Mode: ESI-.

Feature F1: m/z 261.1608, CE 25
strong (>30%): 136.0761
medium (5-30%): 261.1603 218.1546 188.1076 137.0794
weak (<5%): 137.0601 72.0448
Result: Peaks explained: 218.1546 C14H20NO-, 188.1076 C12H14NO-, 136.0761 C8H10NO-. Precursor ion composition C15H21N2O2-; no structure assigned.

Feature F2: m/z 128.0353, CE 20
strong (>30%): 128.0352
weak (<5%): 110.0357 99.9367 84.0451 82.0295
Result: Composition C5H6NO3-; not identified further.

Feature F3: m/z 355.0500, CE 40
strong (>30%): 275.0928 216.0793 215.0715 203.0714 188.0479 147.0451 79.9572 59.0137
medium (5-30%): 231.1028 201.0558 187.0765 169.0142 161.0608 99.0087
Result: C15H15O8S-; most likely C15H16O8S as [M-H]-. No structure assigned.

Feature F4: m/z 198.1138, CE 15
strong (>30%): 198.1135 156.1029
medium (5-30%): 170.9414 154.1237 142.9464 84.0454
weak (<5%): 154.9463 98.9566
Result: C10H16NO3-; most likely C10H17NO3 as [M-H]-. No structure assigned. Likely class: Carboxylic acids and derivatives.
Possible structures for C10H17NO3 [M-H]- (probability): 2-acetamido-6-methylhept-5-enoic acid, CC(=O)NC(CCC=C(C)C)C(=O)O, p=0.10 | CCC=CCCC(NC(C)=O)C(=O)O (in silico), p=0.04 | other, p=0.86

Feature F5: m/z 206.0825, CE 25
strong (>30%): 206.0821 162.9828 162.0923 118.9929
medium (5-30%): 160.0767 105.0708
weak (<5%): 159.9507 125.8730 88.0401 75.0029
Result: Composition C11H12NO3-; not identified further. Likely class: Carboxylic acids and derivatives.

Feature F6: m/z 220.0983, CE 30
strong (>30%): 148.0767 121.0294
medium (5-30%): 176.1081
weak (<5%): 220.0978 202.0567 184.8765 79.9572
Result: C12H14NO3-; most likely C12H15NO3 as [M-H]-. No structure assigned.

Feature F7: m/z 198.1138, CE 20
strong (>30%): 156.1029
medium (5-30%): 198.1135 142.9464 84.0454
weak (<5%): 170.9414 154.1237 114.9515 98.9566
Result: Assigned ions: 156.1029 C8H14NO2-, 154.1237 C9H16NO-, 84.0454 C4H6NO-. C10H16NO3-; most likely C10H17NO3 as [M-H]-. No structure assigned. Likely class: Carboxylic acids and derivatives.
Possible structures for C10H17NO3 [M-H]- (probability): 2-acetamido-6-methylhept-5-enoic acid, CC(=O)NC(CCC=C(C)C)C(=O)O, p=0.10 | CCC=CCCC(NC(C)=O)C(=O)O (in silico), p=0.04 | other, p=0.86

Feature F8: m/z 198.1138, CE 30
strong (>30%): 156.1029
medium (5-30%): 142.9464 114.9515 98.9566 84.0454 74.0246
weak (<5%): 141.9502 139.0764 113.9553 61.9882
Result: C10H16NO3-; most likely C10H17NO3 as [M-H]-. No structure assigned. Likely class: Carboxylic acids and derivatives.
Possible structures for C10H17NO3 [M-H]- (probability): 2-acetamido-6-methylhept-5-enoic acid, CC(=O)NC(CCC=C(C)C)C(=O)O, p=0.10 | CCC=CCCC(NC(C)=O)C(=O)O (in silico), p=0.04 | other, p=0.86

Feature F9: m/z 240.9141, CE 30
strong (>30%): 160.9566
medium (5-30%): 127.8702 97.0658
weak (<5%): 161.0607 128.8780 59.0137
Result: C6H3Cl2O4S-; most likely C6H4Cl2O4S as [M-H]-. No structure assigned.

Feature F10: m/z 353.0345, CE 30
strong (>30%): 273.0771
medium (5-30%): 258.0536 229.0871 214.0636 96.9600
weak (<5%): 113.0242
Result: C15H13O8S-; most likely C15H14O8S as [M-H]-. No structure assigned.

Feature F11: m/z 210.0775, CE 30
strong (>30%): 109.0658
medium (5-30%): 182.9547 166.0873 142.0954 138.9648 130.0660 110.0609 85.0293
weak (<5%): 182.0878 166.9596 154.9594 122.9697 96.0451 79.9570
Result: Peaks explained: 166.0873 C9H12NO2-, 130.0660 C9H8N-, 110.0609 C6H8NO-, 109.0658 C7H9O-, 96.0451 C5H6NO-, 85.0293 C4H5O2-. C10H12NO4-; most likely C10H13NO4 as [M-H]-. No structure assigned. Likely class: Carboxylic acids and derivatives.

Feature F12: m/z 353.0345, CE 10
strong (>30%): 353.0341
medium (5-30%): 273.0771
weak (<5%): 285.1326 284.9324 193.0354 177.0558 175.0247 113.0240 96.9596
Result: C15H13O8S-; most likely C15H14O8S as [M-H]-. No structure assigned.

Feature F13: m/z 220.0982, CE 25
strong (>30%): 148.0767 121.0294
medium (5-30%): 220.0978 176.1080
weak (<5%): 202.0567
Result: C12H14NO3-; most likely C12H15NO3 as [M-H]-. No structure assigned.

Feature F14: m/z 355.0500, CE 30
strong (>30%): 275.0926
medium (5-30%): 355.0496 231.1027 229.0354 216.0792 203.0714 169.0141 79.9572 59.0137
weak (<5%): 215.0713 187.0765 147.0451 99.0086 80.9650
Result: Peaks explained: 275.0926 C15H15O5-, 229.0354 C9H9O7-. C15H15O8S-; most likely C15H16O8S as [M-H]-. No structure assigned.

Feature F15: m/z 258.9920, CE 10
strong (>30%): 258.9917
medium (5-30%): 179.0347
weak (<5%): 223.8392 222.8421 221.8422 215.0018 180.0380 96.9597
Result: C9H7O7S-; most likely C9H8O7S as [M-H]-. No structure assigned.

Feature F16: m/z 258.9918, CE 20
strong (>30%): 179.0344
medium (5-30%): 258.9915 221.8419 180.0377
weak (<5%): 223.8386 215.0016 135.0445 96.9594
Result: C9H7O7S-; most likely C9H8O7S as [M-H]-. No structure assigned.
Possible structures for C9H8O7S [M-H]- (probability): caffeic acid 3-sulfate, O=C(O)C=Cc1ccc(O)c(OS(=O)(=O)O)c1, p=0.17 | Caffeic acid 4-O-sulfate, O=C(O)C=Cc1ccc(OS(=O)(=O)O)c(O)c1, p=0.17 | other, p=0.66

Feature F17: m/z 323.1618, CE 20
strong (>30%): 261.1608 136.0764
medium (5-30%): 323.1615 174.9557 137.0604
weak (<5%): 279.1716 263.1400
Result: C16H23N2O5-; most likely C16H24N2O5 as [M-H]-. No structure assigned.

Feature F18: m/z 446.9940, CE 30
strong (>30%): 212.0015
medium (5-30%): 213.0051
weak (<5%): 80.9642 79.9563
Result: Composition C16H12N2NaO8S2-; not identified further. This ion alone may not settle the call.

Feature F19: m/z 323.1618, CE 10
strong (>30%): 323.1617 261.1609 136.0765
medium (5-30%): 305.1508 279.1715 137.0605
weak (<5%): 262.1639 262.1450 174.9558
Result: C16H23N2O5-; most likely C16H24N2O5 as [M-H]-. No structure assigned.

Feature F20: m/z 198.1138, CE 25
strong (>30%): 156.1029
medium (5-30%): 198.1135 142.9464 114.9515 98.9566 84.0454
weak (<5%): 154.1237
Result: Peaks explained: 156.1029 C8H14NO2-, 84.0454 C4H6NO-. C10H16NO3-; most likely C10H17NO3 as [M-H]-. No structure assigned. Likely class: Carboxylic acids and derivatives.
Possible structures for C10H17NO3 [M-H]- (probability): 2-acetamido-6-methylhept-5-enoic acid, CC(=O)NC(CCC=C(C)C)C(=O)O, p=0.10 | CCC=CCCC(NC(C)=O)C(=O)O (in silico), p=0.04 | other, p=0.86

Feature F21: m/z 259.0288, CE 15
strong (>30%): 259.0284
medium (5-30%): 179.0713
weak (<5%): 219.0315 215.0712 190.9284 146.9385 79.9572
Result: C10H11O6S-; most likely C10H12O6S as [M-H]-. No structure assigned.

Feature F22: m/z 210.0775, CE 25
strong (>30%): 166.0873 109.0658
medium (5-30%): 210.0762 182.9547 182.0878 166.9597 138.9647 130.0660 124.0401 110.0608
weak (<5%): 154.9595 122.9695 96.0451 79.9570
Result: C10H12NO4-; most likely C10H13NO4 as [M-H]-. No structure assigned.

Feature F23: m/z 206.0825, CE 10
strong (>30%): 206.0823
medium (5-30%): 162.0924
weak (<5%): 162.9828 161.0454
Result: Composition C11H12NO3-; not identified further.

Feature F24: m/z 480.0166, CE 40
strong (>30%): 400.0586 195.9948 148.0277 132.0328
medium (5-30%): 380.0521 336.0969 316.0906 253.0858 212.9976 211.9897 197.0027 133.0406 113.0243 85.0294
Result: C16H13F3N3O7S2-; most likely C16H14F3N3O7S2 as [M-H]-. No structure assigned.

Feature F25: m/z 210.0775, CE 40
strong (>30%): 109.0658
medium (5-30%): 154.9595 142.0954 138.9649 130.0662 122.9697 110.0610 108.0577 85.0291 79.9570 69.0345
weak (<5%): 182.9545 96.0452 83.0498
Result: Fragments: 130.0662 C9H8N-, 110.0610 C6H8NO-, 109.0658 C7H9O-, 96.0452 C5H6NO-, 85.0291 C4H5O2-, 69.0345 C4H5O-. C10H12NO4-; most likely C10H13NO4 as [M-H]-. No structure assigned. Likely class: Carboxylic acids and derivatives.

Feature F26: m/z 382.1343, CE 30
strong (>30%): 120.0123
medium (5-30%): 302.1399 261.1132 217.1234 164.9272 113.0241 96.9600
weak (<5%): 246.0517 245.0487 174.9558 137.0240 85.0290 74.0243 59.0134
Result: C18H24NO6S-; most likely C18H25NO6S as [M-H]-. No structure assigned.

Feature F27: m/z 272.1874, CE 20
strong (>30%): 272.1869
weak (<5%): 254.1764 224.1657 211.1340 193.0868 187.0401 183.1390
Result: C14H26NO4-; most likely C14H27NO4 as [M-H]-. No structure assigned. Likely class: Fatty Acyls.

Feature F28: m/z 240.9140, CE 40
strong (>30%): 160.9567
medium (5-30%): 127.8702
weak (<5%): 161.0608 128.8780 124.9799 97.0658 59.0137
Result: Main product ions: 160.9567 C6H3Cl2O-, 59.0137 C2H3O2-. C6H3Cl2O4S-; most likely C6H4Cl2O4S as [M-H]-. No structure assigned.

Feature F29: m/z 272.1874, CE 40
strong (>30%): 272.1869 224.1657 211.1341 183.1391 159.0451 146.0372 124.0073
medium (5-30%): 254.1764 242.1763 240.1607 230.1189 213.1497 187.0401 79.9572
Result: C14H26NO4-; most likely C14H27NO4 as [M-H]-. No structure assigned. Likely class: Fatty Acyls.

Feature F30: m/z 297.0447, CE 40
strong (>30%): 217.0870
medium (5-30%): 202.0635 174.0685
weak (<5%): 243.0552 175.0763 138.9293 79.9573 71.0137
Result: C13H13O6S-; most likely C13H14O6S as [M-H]-. No structure assigned.

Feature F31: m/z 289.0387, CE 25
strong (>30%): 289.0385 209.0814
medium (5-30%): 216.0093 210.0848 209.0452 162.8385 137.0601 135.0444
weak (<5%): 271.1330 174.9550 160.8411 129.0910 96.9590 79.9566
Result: Assigned ions: 209.0814 C11H13O4-, 137.0601 C8H9O2-, 135.0444 C8H7O2-. C11H13O7S-; most likely C11H14O7S as [M-H]-. No structure assigned.

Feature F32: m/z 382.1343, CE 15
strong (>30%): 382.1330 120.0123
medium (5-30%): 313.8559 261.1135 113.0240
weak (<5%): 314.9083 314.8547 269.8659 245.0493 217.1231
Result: C18H24NO6S-; most likely C18H25NO6S as [M-H]-. No structure assigned.

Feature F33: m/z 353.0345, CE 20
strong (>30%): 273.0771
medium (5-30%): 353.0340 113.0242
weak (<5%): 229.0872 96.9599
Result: Fragment formulas: 273.0771 C15H13O5-, 113.0242 C5H5O3-. C15H13O8S-; most likely C15H14O8S as [M-H]-. No structure assigned.

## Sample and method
Source given for the study: Homo sapiens
Data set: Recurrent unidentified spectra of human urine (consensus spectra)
